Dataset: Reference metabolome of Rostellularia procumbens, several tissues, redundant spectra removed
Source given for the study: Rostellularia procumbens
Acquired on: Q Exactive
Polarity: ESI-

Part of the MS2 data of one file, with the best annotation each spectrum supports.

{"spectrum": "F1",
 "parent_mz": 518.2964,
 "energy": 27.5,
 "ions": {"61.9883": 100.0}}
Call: No annotation.

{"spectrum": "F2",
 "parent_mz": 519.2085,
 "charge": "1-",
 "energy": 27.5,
 "ions": {"297.1344": [100.0, "C15H21O6-"], "113.0609": [25.6, "C6H9O2-"], "71.0502": [7.5, "C4H7O-"], "59.0139": [6.1, "C2H3O2-"], "139.0762": [5.9, "C8H11O2-"], "95.0503": [5.3, "C6H7O-"], "217.1236": [4.8, "C14H17O2-"], "73.0295": [4.2, "C3H5O2-"]}}
Call: Ion formula C23H35O13-; adduct and structure open. (p = 0.93)

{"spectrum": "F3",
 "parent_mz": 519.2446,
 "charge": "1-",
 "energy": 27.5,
 "ions": {"59.0138": [100.0, "C2H3O2-"], "415.2336": [44.2, "C21H35O8- loss of C3H4O4"], "71.0138": [25.6, "C3H3O2-"], "151.0401": [21.3, "C8H7O3-"], "357.1346": 19.8, "73.0294": [17.8, "C3H5O2-"], "101.0244": [16.6, "C4H5O3-"], "113.0244": [15.3, "C5H5O3-"], "89.0244": [14.0, "C3H5O3-"], "136.0166": [12.8, "C7H4O3-•"], "161.0456": [10.0, "C6H9O5-"], "85.0295": [8.6, "C4H5O2-"], "119.0352": [5.6, "C4H7O4-"], "433.2431": 5.4, "83.0139": [4.1, "C4H3O2-"]}}
Call: Ion formula C24H39O12-; adduct and structure open. (p = 1.00)

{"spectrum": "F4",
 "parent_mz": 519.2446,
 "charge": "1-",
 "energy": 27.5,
 "ions": {"59.0138": [100.0, "C2H3O2-"], "73.0295": [61.2, "C3H5O2-"], "101.0245": [43.3, "C4H5O3-"], "71.0138": [22.2, "C3H3O2-"], "113.0246": [14.6, "C5H5O3-"], "161.0454": [14.2, "C6H9O5-"], "83.0139": [13.1, "C4H3O2-"], "89.0244": [8.4, "C3H5O3-"], "149.0456": [7.5, "C5H9O5-"], "143.0348": [6.0, "C6H7O4-"], "85.0295": [5.9, "C4H5O2-"], "119.0347": [5.8, "C4H7O4-"], "131.0349": [5.6, "C5H7O4-"]}}
Call: Ion formula C24H39O12-; adduct and structure open. (p = 1.00)

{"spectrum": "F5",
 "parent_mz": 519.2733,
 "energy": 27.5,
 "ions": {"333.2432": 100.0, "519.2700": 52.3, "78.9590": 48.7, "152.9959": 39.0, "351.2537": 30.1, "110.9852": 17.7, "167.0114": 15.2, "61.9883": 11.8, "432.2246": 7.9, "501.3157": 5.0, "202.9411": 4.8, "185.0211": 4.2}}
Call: No annotation.

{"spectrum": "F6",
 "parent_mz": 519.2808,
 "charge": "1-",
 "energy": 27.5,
 "ions": {"59.0138": [100.0, "C2H3O2-"], "399.2385": [9.1, "C21H35O7- loss of C4H8O4"], "417.2494": [8.1, "C21H37O8- loss of C4H6O3"], "71.0139": [4.5, "C3H3O2-"]}}
Call: Ion formula probably C25H43O11-. (p = 0.84)

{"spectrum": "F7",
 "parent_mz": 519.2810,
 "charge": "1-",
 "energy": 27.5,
 "ions": {"59.0138": [100.0, "C2H3O2-"], "399.2387": [13.6, "C21H35O7- loss of C4H8O4"]}}
Call: Ion formula probably C25H43O11-. (p = 0.84)

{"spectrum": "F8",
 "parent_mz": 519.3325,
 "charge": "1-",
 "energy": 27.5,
 "ions": {"519.3326": [100.0, "precursor"], "501.3222": [23.8, "C30H45O6- loss of H2O"], "61.9883": 18.4, "171.1027": [13.5, "C9H15O3-"], "59.0137": [10.2, "C2H3O2-"], "329.2133": [10.1, "C21H29O3- loss of C9H18O4"], "483.3120": [9.2, "C30H43O5- loss of 2 H2O"], "285.2218": [8.3, "C20H29O-"], "347.2224": [7.3, "C21H31O4- loss of C9H16O3"], "393.2639": [5.5, "C23H37O5- loss of C7H10O2"], "185.1184": [4.9, "C10H17O3-"], "231.1752": [4.8, "C16H23O-"], "278.1524": [4.6, "C16H22O4-•"], "291.1963": [4.5, "C18H27O3-"], "103.0151": 3.8, "333.2085": [3.3, "C20H29O4- loss of C10H18O3"], "450.2642": [3.3, "C25H38O7-•"], "457.3344": 3.1, "135.0454": [2.5, "C8H7O2-"], "209.1182": [2.5, "C12H17O3-"], "315.1943": 2.5, "96.9603": 2.4, "227.1307": 2.4, "390.8054": 2.3, "97.0661": [2.2, "C6H9O-"], "99.9258": 2.2, "116.9284": 2.1, "65.9320": 1.9, "160.8417": 1.8}}
Call: Ion formula C30H47O7-; adduct and structure open. (p = 0.99)
